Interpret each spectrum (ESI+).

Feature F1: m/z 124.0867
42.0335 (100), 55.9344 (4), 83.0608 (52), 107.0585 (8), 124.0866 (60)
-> The ion is C6H10N3+. (p = 1.00). Retention time: 9.8 min.

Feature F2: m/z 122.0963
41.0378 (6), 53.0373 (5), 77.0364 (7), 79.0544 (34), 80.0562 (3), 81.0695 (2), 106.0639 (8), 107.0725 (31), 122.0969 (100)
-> Fragment formulas: 106.0639 C7H8N+, 81.0695 C6H9+, 79.0544 C6H7+, 41.0378 C3H5+. Ion C8H12N+, likely [M+H]+ of C8H11N; structure open. Class: Pyridines and derivatives. (p = 0.98). Retention time: 9.7 min.
Ranked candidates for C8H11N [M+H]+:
- 2,4,6-Trimethylpyridine, Cc1cc(C)nc(C)c1 48%
- 2,3,6-trimethylpyridine, Cc1ccc(C)c(C)n1 6%
- something else 46%

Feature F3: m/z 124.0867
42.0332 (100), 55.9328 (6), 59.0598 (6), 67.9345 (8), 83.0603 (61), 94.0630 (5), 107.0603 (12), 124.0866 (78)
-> Fragments: 107.0603 C6H7N2+, 83.0603 C4H7N2+, 59.0598 C2H7N2+, 42.0332 C2H4N+. The ion is C6H10N3+. (p = 1.00). Retention time: 9.6 min.

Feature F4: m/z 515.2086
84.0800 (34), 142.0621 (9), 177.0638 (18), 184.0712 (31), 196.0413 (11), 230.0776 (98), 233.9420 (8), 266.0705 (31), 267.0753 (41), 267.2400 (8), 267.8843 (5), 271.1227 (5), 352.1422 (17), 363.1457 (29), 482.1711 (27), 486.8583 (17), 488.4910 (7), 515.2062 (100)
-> No confident match or formula. Retention time: 9.9 min.

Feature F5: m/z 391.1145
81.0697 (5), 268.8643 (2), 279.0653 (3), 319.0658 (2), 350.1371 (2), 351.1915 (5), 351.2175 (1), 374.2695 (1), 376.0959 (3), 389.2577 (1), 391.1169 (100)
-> No confident match or formula. Retention time: 9.7 min.

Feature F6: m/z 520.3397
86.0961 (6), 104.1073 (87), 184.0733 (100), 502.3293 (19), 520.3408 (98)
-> Fragment formulas: 502.3293 C26H49NO6P+, 184.0733 C5H15NO4P+, 104.1073 C5H14NO+. Fragments are those of a lysophosphatidylcholine. Mass fits LPC 18:2, C26H50NO7P, as [M+H]+. Double-bond position and branching are not determined. Retention time: 10.4 min.

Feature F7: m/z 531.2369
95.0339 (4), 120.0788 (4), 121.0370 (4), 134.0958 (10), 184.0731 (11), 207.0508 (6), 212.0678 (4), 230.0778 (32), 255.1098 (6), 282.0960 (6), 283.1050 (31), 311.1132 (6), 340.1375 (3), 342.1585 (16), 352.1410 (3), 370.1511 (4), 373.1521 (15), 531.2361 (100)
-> Unknown. Retention time: 10.7 min.

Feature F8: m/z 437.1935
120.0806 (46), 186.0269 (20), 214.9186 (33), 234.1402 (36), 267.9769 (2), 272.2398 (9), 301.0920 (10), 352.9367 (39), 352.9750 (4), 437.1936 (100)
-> Not annotated. Retention time: 10.0 min.

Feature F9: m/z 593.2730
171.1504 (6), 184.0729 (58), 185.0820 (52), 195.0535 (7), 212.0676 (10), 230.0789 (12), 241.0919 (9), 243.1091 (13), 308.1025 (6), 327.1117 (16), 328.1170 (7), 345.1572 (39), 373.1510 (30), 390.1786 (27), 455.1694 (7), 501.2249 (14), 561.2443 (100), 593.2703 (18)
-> No confident match or formula. Retention time: 9.8 min.

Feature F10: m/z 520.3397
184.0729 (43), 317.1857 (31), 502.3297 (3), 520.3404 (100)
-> Peaks explained: 317.1857 C16H30O4P+, 184.0729 C5H15NO4P+. Level 3: LPC 18:2 | C26H50NO7P | [M+H]+. Retention time: 10.3 min.

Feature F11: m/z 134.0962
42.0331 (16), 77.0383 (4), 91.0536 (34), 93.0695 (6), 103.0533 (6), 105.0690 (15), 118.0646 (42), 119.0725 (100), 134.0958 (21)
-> Fragment formulas: 118.0646 C8H8N+, 91.0536 C7H7+. The ion is C9H12N+. (p = 1.00). Retention time: 10.5 min.

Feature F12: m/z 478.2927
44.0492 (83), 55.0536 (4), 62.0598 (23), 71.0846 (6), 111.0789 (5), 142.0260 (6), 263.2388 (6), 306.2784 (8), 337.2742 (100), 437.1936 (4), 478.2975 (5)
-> Peaks explained: 337.2742 C21H37O3+, 62.0598 C2H8NO+, 44.0492 C2H6N+. lysophosphatidylethanolamine; LPE 18:2; C23H44NO7P; [M+H]+. Retention time: 10.4 min.

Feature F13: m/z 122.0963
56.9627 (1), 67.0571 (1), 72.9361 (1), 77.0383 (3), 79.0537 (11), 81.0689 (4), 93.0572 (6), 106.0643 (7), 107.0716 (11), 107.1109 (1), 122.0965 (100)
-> Assigned ions: 106.0643 C7H8N+, 79.0537 C6H7+. The ion is C8H12N+. Class: Pyridines and derivatives. (p = 1.00). Retention time: 9.9 min.

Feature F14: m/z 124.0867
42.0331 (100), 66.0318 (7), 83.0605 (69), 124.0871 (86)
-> Peaks explained: 83.0605 C4H7N2+, 42.0331 C2H4N+. The ion is C6H10N3+. (p = 1.00). Retention time: 9.8 min.

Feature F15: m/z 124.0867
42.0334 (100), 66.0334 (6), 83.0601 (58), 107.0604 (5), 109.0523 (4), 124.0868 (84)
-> Fragment formulas: 83.0601 C4H7N2+, 66.0334 C4H4N+, 42.0334 C2H4N+. The ion is C6H10N3+. (p = 0.98). Retention time: 9.9 min.

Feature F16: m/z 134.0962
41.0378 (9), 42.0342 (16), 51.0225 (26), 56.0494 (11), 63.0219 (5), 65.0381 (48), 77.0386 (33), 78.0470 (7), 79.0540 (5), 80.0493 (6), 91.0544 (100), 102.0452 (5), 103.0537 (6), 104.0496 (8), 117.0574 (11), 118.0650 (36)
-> Peaks explained: 118.0650 C8H8N+, 91.0544 C7H7+, 65.0381 C5H5+. The ion is C9H12N+. (p = 1.00). Retention time: 10.6 min.

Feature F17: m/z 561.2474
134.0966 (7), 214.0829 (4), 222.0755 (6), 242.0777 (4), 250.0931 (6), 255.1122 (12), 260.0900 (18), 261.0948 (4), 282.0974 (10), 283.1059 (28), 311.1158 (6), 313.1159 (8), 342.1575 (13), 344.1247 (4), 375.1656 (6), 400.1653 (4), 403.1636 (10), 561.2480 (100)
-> No annotation. Retention time: 10.4 min.

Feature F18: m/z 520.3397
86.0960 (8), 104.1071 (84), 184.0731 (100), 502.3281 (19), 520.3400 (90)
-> Main product ions: 184.0731 C5H15NO4P+, 104.1071 C5H14NO+. Fragments are those of a lysophosphatidylcholine. Mass fits LPC 18:2, C26H50NO7P, as [M+H]+. Double-bond position and branching are not determined. Retention time: 10.5 min.

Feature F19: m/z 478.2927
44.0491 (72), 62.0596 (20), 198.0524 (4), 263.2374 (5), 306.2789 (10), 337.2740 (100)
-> Fragment formulas: 337.2740 C21H37O3+, 62.0596 C2H8NO+, 44.0491 C2H6N+. Level 3: LPE 18:2 | C23H44NO7P | [M+H]+. Retention time: 10.4 min.

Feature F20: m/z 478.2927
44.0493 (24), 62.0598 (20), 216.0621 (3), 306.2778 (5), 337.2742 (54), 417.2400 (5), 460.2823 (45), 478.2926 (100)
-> Assigned ions: 460.2823 C23H43NO6P+, 337.2742 C21H37O3+, 44.0493 C2H6N+. [M+H]+ of LPE 18:2, C23H44NO7P (rule-based lipid annotation). Retention time: 10.4 min.

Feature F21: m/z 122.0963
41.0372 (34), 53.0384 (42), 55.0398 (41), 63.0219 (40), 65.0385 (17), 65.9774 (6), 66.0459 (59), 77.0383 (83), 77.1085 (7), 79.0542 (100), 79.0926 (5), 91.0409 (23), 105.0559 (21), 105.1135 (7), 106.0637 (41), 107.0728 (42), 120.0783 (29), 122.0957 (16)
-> Ion C8H12N+, likely [M+H]+ of C8H11N; structure open. Class: Pyridines and derivatives. (p = 0.95). Retention time: 9.9 min.
Ranked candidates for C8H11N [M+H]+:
- 2,4,6-Trimethylpyridine, Cc1cc(C)nc(C)c1 28%
- 2,3,6-trimethylpyridine, Cc1ccc(C)c(C)n1 6%
- 2,3,5-Trimethylpyridine, Cc1cnc(C)c(C)c1 4%
- something else 62%

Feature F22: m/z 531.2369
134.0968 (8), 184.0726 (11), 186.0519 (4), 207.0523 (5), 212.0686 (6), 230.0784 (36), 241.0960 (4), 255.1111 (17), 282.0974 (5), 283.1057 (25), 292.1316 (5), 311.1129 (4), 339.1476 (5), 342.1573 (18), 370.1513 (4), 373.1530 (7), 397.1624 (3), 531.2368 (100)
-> No confident match or formula. Retention time: 10.6 min.

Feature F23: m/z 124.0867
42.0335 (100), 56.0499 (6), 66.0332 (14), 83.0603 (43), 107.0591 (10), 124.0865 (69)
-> Assigned ions: 83.0603 C4H7N2+, 42.0335 C2H4N+. The ion is C6H10N3+. (p = 1.00). Retention time: 10.0 min.

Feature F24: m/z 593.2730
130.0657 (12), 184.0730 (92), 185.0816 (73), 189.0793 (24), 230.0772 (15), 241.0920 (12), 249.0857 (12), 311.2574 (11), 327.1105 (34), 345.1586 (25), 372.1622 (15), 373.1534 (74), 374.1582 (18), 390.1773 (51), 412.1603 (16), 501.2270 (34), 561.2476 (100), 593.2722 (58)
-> Unknown. Retention time: 9.9 min.

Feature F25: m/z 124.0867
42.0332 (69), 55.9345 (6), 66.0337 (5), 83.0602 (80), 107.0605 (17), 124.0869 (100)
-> Fragment formulas: 83.0602 C4H7N2+, 42.0332 C2H4N+. The ion is C6H10N3+. (p = 1.00). Retention time: 9.9 min.

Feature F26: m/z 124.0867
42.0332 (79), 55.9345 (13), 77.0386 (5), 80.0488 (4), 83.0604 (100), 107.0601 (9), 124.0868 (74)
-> Peaks explained: 83.0604 C4H7N2+, 42.0332 C2H4N+. The ion is C6H10N3+. (p = 1.00). Retention time: 9.8 min.

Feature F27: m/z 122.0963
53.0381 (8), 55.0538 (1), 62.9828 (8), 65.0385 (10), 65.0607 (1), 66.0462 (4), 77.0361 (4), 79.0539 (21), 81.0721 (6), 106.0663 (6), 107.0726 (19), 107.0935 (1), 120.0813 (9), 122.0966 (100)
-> Assigned ions: 79.0539 C6H7+, 65.0385 C5H5+. The ion is C8H12N+. Class: Pyridines and derivatives. (p = 1.00). Retention time: 9.7 min.

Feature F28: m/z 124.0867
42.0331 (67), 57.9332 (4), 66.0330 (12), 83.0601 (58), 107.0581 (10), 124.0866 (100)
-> Peaks explained: 83.0601 C4H7N2+, 66.0330 C4H4N+, 42.0331 C2H4N+. The ion is C6H10N3+. (p = 1.00). Retention time: 9.8 min.

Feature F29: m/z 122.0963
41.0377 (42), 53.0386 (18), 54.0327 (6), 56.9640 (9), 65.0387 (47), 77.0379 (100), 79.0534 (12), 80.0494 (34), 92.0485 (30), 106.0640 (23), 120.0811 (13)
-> Main product ions: 77.0379 C6H5+, 65.0387 C5H5+, 41.0377 C3H5+. Ion C8H12N+, likely [M+H]+ of C8H11N; structure open. Class: Pyridines and derivatives. (p = 0.96). Retention time: 9.9 min.
Ranked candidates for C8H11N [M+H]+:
- 2,4,6-Trimethylpyridine, Cc1cc(C)nc(C)c1 28%
- 2,3,6-trimethylpyridine, Cc1ccc(C)c(C)n1 6%
- 2,3,5-Trimethylpyridine, Cc1cnc(C)c(C)c1 4%
- something else 62%

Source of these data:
Species: Aspergillus section Flavi
Instrument: Agilent Quadrupole Time-of-Flight LC/MS
Preparation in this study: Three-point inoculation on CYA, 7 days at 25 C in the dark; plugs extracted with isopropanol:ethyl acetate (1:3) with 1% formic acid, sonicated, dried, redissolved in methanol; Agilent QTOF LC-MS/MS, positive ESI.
Medium: Czapek yeast agar (CYA)
Extract: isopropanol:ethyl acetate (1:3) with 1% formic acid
Time: 7 days
Material: agar culture plugs
Study: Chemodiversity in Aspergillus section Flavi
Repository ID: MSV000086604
